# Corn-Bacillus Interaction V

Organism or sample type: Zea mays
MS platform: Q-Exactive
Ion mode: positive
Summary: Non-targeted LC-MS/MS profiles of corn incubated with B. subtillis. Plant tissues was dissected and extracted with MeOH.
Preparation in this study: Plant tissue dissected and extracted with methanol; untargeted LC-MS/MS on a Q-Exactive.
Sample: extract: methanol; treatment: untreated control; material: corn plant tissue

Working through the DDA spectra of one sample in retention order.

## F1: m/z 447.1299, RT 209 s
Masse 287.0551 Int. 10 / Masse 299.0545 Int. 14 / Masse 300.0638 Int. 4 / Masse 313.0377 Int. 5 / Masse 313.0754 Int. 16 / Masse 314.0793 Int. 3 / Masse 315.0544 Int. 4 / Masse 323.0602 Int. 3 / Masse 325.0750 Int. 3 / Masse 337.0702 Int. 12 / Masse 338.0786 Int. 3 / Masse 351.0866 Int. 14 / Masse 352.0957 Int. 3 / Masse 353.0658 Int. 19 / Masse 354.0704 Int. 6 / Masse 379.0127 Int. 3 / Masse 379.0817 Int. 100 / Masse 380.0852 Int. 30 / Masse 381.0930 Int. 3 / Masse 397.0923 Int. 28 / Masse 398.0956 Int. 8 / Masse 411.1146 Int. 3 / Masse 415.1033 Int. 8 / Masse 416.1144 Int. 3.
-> C22H23O10+; most likely C22H22O10 as [M+H]+. No structure assigned. Confidence 0.93.
Annotated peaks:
287.0551 C15H11O6+
299.0545 C16H11O6+
337.0702 C19H13O6+
351.0866 C20H15O6+ (loss of C2H8O4)
353.0658 C19H13O7+ (loss of C3H10O3)
379.0817 C21H15O7+ (loss of CH8O3)
397.0923 C21H17O8+ (loss of CH6O2)
415.1033 C21H19O9+ (loss of CH4O)

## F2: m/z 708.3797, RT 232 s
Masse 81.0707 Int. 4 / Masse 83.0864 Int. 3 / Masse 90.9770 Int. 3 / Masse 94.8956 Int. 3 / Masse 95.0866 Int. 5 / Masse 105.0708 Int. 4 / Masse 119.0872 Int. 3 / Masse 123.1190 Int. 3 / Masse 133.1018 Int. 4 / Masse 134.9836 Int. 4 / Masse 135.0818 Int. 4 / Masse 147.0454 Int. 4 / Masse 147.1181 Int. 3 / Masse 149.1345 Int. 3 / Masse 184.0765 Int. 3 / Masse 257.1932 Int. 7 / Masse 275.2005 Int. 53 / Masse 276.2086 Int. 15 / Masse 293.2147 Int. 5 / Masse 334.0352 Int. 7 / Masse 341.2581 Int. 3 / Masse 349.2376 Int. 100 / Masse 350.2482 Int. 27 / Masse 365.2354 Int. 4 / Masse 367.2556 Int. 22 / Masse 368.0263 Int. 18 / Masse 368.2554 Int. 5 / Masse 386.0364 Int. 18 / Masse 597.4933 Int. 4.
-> The ion is C33H58NO15+. Class: Fatty Acyls. Confidence 0.99.
Annotated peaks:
81.0707 C6H9+
133.1018 C10H13+
275.2005 C18H27O2+
276.2086 C18H28O2+•
349.2376 C21H33O4+
350.2482 C24H32NO+
368.0263 C14H10NO11+
386.0364 C14H12NO12+

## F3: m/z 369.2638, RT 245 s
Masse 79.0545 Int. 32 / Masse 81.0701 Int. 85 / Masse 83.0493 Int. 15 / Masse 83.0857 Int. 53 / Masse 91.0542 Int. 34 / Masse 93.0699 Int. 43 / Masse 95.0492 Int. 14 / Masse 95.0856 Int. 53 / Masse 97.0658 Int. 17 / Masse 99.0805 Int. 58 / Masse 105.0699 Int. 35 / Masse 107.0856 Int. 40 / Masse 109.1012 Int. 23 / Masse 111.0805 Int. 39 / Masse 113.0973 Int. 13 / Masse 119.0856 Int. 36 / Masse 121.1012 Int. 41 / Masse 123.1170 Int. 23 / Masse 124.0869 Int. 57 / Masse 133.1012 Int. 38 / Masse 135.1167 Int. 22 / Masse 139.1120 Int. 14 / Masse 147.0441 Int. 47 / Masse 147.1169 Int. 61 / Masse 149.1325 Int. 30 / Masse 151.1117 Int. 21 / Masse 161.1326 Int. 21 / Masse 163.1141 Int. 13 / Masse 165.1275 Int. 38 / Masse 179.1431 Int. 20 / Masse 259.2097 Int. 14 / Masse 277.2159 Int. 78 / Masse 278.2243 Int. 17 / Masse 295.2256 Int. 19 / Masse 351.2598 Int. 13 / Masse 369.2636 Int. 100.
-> Ion formula probably C21H37O5+. Confidence 0.80.
Annotated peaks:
79.0545 C6H7+
81.0701 C6H9+
83.0493 C5H7O+
83.0857 C6H11+
91.0542 C7H7+
93.0699 C7H9+
95.0492 C6H7O+
95.0856 C7H11+
97.0658 C6H9O+
99.0805 C6H11O+
105.0699 C8H9+
107.0856 C8H11+
109.1012 C8H13+
111.0805 C7H11O+
119.0856 C9H11+
121.1012 C9H13+
123.1170 C9H15+
133.1012 C10H13+
135.1167 C10H15+
139.1120 C9H15O+
147.0441 C9H7O2+
147.1169 C11H15+
149.1325 C11H17+
151.1117 C10H15O+
161.1326 C12H17+
165.1275 C11H17O+
179.1431 C12H19O+
277.2159 C18H29O2+ (loss of C3H8O3)
278.2243 C18H30O2+•
295.2256 C18H31O3+ (loss of C3H6O2)
369.2636 C21H37O5+ (precursor)

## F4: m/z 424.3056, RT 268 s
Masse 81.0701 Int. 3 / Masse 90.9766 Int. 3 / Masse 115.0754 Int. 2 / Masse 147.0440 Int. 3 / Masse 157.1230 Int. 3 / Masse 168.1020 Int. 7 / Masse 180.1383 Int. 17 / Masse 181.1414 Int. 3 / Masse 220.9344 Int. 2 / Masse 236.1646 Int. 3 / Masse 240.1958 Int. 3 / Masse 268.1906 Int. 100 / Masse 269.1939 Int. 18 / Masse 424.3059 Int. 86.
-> The ion is C24H42NO5+. This ion alone may not settle the call. Confidence 0.95.
Annotated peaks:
168.1020 C9H14NO2+
180.1383 C11H18NO+
268.1906 C15H26NO3+
424.3059 C24H42NO5+ (precursor)

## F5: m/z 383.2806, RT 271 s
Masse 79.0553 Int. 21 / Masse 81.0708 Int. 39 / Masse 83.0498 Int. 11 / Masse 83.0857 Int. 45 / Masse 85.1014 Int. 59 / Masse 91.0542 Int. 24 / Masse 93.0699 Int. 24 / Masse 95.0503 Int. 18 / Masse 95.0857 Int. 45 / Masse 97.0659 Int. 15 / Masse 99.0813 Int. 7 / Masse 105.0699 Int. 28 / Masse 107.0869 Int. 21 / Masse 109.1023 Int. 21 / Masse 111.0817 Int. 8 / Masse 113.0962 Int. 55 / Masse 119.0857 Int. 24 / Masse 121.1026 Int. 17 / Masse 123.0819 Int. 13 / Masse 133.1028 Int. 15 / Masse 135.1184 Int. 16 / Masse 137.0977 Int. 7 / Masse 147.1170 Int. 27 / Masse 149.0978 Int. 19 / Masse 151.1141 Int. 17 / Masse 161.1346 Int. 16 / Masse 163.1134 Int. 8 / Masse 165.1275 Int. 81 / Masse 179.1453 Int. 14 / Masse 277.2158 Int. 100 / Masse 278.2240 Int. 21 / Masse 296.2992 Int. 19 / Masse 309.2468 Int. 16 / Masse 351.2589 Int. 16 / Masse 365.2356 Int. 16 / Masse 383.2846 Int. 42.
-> The ion is C22H39O5+. Confidence 0.99.
Annotated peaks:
81.0708 C6H9+
83.0498 C5H7O+
83.0857 C6H11+
85.1014 C6H13+
91.0542 C7H7+
93.0699 C7H9+
95.0857 C7H11+
99.0813 C6H11O+
105.0699 C8H9+
113.0962 C7H13O+
119.0857 C9H11+
147.1170 C11H15+
165.1275 C11H17O+
277.2158 C18H29O2+
278.2240 C18H30O2+•

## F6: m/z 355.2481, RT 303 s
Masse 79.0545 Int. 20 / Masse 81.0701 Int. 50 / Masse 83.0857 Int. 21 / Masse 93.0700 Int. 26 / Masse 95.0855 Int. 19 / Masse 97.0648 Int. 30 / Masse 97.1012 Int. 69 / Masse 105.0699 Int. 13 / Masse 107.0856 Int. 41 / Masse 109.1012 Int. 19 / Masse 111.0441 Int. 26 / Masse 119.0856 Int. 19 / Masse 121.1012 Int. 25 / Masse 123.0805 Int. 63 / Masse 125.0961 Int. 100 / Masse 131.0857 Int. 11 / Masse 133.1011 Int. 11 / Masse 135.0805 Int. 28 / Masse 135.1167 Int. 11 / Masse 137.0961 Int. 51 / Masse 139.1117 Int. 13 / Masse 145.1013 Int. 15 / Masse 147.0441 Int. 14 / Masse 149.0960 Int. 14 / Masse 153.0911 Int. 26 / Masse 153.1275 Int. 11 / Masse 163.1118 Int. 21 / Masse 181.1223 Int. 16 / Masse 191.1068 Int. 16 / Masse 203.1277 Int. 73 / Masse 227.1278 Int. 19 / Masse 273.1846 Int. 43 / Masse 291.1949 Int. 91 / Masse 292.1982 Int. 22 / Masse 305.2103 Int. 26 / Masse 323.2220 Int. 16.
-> C20H35O5+; most likely C20H34O5 as [M+H]+. No structure assigned. Confidence 0.92.
Annotated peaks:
79.0545 C6H7+
81.0701 C6H9+
83.0857 C6H11+
93.0700 C7H9+
95.0855 C7H11+
97.0648 C6H9O+
97.1012 C7H13+
105.0699 C8H9+
107.0856 C8H11+
109.1012 C8H13+
111.0441 C6H7O2+
119.0856 C9H11+
121.1012 C9H13+
123.0805 C8H11O+
125.0961 C8H13O+
131.0857 C10H11+
133.1011 C10H13+
135.0805 C9H11O+
135.1167 C10H15+
137.0961 C9H13O+
139.1117 C9H15O+
145.1013 C11H13+
147.0441 C9H7O2+
149.0960 C10H13O+
153.0911 C9H13O2+
153.1275 C10H17O+
163.1118 C11H15O+
181.1223 C11H17O2+
191.1068 C12H15O2+
203.1277 C10H19O4+
227.1278 C12H19O4+
273.1846 C18H25O2+ (loss of C2H10O3)
291.1949 C18H27O3+ (loss of C2H8O2)
305.2103 C19H29O3+ (loss of CH6O2)
323.2220 C19H31O4+ (loss of CH4O)

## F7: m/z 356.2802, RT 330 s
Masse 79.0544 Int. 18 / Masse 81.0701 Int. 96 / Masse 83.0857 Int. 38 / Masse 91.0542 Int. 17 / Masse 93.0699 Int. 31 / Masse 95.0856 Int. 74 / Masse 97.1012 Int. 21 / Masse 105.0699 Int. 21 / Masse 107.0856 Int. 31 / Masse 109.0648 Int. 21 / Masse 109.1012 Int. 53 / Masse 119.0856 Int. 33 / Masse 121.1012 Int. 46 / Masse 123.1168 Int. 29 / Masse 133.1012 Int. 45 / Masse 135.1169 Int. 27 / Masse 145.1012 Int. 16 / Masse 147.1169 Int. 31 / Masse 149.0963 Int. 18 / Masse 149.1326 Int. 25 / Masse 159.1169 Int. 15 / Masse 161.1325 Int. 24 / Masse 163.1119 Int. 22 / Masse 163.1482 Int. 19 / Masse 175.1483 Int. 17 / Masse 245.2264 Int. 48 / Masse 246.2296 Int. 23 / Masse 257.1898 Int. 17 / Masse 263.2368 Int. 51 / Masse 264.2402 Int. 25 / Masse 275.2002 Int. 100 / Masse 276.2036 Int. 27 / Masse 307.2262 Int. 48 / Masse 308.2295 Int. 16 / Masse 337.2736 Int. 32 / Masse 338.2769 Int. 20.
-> Level 3: related to FA 18:2 amide of glycine, with +H2O (+18.0106 Da). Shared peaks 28, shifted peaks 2. That gives C20H38NO4+. The formula is firmer than the structure.
Annotated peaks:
79.0544 C6H7+
81.0701 C6H9+
83.0857 C6H11+
91.0542 C7H7+
93.0699 C7H9+
95.0856 C7H11+
97.1012 C7H13+
105.0699 C8H9+
107.0856 C8H11+
109.0648 C7H9O+
109.1012 C8H13+
119.0856 C9H11+
121.1012 C9H13+
123.1168 C9H15+
133.1012 C10H13+
135.1169 C10H15+
147.1169 C11H15+
149.1326 C11H17+
161.1325 C12H17+
163.1482 C12H19+
175.1483 C13H19+
245.2264 C18H29+
263.2368 C18H31O+ (loss of C2H7NO3)

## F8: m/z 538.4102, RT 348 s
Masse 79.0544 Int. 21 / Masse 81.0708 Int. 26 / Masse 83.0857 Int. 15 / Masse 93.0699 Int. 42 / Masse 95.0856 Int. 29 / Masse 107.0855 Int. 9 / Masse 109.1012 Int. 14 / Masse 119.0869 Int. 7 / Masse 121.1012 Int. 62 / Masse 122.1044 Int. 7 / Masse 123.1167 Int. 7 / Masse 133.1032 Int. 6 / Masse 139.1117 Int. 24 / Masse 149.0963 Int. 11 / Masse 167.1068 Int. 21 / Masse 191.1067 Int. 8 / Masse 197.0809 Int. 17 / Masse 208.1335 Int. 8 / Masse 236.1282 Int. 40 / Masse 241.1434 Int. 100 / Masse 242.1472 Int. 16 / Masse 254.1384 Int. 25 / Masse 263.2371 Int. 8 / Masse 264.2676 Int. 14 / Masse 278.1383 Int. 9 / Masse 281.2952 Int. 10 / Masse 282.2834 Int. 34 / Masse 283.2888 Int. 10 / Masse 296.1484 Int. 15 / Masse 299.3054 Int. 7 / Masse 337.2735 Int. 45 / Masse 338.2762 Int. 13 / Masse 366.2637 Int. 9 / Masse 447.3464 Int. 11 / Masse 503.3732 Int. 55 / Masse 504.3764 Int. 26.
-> The ion is C31H56NO6+. Confidence 1.00.
Annotated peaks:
79.0544 C6H7+
81.0708 C6H9+
83.0857 C6H11+
93.0699 C7H9+
95.0856 C7H11+
107.0855 C8H11+
109.1012 C8H13+
121.1012 C9H13+
123.1167 C9H15+
139.1117 C9H15O+
149.0963 C10H13O+
167.1068 C10H15O2+
191.1067 C12H15O2+
197.0809 C10H13O4+
208.1335 C12H18NO2+
236.1282 C13H18NO3+
241.1434 C13H21O4+
254.1384 C13H20NO4+
263.2371 C18H31O+
264.2676 C18H34N+
278.1383 C15H20NO4+
296.1484 C15H22NO5+
337.2735 C21H37O3+
366.2637 C21H36NO4+
447.3464 C28H47O4+ (loss of C3H9NO2)
503.3732 C31H51O5+ (loss of H2O + NH3)

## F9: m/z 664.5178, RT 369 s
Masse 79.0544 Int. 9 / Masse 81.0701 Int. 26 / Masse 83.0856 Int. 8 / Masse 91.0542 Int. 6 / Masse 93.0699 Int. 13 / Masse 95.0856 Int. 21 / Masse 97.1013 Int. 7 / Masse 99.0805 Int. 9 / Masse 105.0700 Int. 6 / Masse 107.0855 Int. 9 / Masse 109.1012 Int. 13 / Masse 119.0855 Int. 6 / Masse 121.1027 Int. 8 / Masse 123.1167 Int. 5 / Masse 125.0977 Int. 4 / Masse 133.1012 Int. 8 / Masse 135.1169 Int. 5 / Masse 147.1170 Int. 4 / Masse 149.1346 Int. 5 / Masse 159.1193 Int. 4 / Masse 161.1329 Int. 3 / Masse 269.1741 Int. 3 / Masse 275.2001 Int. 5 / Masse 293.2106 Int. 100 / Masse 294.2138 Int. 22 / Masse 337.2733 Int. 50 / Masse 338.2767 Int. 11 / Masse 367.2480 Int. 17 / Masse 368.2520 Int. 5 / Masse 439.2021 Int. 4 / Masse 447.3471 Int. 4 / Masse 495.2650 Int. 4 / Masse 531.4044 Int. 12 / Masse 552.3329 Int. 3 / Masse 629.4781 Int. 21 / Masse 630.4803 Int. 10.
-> Ion C39H70NO7+; neutral C39H66O7, RDBE 7; structure open.
Annotated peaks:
79.0544 C6H7+
81.0701 C6H9+
83.0856 C6H11+
91.0542 C7H7+
93.0699 C7H9+
95.0856 C7H11+
97.1013 C7H13+
99.0805 C6H11O+
105.0700 C8H9+
107.0855 C8H11+
109.1012 C8H13+
119.0855 C9H11+
123.1167 C9H15+
133.1012 C10H13+
135.1169 C10H15+
147.1170 C11H15+
275.2001 C18H27O2+
293.2106 C18H29O3+
337.2733 C21H37O3+
367.2480 C21H35O5+
531.4044 C33H55O5+
629.4781 C39H65O6+ (loss of H2O + NH3)

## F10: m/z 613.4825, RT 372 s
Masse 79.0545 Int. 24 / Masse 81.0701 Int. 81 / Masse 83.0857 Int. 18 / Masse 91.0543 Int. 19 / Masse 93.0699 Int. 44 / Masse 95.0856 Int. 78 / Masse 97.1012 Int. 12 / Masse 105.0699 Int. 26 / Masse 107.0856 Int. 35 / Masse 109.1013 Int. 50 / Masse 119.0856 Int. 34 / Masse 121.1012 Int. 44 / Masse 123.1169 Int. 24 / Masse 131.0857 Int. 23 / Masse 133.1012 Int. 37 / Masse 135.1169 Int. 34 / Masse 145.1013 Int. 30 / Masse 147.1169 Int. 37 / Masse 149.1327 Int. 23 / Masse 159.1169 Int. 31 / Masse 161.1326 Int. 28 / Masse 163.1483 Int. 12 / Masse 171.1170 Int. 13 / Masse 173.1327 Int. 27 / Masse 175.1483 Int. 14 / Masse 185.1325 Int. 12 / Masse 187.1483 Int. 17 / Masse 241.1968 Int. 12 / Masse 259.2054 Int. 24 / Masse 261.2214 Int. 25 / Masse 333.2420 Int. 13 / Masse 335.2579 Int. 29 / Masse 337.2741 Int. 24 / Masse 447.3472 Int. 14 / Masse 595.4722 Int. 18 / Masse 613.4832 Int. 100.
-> The ion is C39H65O5+. Confidence 1.00.
Annotated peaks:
79.0545 C6H7+
81.0701 C6H9+
83.0857 C6H11+
91.0543 C7H7+
93.0699 C7H9+
95.0856 C7H11+
97.1012 C7H13+
105.0699 C8H9+
107.0856 C8H11+
109.1013 C8H13+
119.0856 C9H11+
121.1012 C9H13+
123.1169 C9H15+
131.0857 C10H11+
133.1012 C10H13+
135.1169 C10H15+
145.1013 C11H13+
147.1169 C11H15+
149.1327 C11H17+
159.1169 C12H15+
161.1326 C12H17+
163.1483 C12H19+
171.1170 C13H15+
173.1327 C13H17+
175.1483 C13H19+
185.1325 C14H17+
187.1483 C14H19+
259.2054 C18H27O+
261.2214 C18H29O+
333.2420 C21H33O3+
335.2579 C21H35O3+
337.2741 C21H37O3+
447.3472 C28H47O4+
595.4722 C39H63O4+ (loss of H2O)
613.4832 C39H65O5+ (precursor)

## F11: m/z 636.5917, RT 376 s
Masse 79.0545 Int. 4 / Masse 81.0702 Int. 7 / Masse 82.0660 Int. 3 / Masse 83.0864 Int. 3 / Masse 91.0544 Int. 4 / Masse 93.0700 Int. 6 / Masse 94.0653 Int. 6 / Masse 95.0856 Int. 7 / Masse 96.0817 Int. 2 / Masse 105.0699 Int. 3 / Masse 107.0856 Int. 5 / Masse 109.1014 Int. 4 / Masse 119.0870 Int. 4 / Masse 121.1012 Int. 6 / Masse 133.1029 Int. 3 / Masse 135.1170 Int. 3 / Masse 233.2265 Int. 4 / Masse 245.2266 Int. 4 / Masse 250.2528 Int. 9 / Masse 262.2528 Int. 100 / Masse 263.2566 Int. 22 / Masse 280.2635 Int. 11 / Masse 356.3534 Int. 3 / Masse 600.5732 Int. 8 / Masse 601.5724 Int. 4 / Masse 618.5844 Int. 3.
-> The ion is C40H78NO4+. Confidence 1.00.
Annotated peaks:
81.0702 C6H9+
93.0700 C7H9+
94.0653 C6H8N+
95.0856 C7H11+
107.0856 C8H11+
121.1012 C9H13+
233.2265 C17H29+
250.2528 C17H32N+
262.2528 C18H32N+
280.2635 C18H34NO+
600.5732 C40H74NO2+ (loss of 2 H2O)

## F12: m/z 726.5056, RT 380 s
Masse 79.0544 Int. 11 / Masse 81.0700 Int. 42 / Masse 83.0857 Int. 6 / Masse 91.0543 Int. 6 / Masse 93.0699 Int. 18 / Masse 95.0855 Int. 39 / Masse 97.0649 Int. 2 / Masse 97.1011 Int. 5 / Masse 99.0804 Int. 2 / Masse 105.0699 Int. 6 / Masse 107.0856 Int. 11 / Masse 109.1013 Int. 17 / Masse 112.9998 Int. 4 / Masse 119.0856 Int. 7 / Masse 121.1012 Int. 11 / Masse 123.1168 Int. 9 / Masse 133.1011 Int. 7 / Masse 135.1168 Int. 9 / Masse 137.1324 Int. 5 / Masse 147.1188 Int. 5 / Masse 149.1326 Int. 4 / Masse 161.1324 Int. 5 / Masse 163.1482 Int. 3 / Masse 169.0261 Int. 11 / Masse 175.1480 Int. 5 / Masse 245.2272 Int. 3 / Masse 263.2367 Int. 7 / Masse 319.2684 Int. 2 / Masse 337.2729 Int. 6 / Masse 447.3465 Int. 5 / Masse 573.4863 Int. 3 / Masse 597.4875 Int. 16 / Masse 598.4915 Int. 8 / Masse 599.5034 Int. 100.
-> The ion is C38H74NNaO8P+. This ion alone may not settle the call. Confidence 0.94.
Annotated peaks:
79.0544 C6H7+
81.0700 C6H9+
83.0857 C6H11+
91.0543 C7H7+
93.0699 C7H9+
95.0855 C7H11+
97.1011 C7H13+
105.0699 C8H9+
107.0856 C8H11+
109.1013 C8H13+
119.0856 C9H11+
121.1012 C9H13+
123.1168 C9H15+
133.1011 C10H13+
135.1168 C10H15+
137.1324 C10H17+
149.1326 C11H17+
161.1324 C12H17+
175.1480 C13H19+
263.2367 C18H31O+
599.5034 C37H68NaO4+

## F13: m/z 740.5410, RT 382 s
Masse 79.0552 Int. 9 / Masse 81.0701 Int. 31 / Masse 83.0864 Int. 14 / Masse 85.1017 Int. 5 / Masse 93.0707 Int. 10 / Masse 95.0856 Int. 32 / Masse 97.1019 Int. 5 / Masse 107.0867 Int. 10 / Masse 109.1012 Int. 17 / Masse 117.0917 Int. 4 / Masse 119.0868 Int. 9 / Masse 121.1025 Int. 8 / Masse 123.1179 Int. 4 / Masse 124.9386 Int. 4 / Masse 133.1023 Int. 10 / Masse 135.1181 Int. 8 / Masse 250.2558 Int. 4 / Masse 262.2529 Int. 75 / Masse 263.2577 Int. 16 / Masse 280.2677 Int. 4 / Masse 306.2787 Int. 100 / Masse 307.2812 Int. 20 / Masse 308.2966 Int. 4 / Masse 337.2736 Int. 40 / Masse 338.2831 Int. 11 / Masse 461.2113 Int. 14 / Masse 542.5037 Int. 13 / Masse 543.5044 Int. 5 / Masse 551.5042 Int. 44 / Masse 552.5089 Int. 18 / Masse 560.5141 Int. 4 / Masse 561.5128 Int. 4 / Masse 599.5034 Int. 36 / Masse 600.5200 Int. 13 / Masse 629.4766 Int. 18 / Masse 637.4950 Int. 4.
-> The ion is best explained as C38H79NO10P+.
Annotated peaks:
79.0552 C6H7+
81.0701 C6H9+
83.0864 C6H11+
85.1017 C6H13+
93.0707 C7H9+
95.0856 C7H11+
97.1019 C7H13+
109.1012 C8H13+
262.2529 C18H32N+
306.2787 C20H36NO+
337.2736 C21H37O3+
542.5037 C37H66O2+•
551.5042 C35H67O4+
600.5200 C35H70NO6+
629.4766 C32H70O9P+
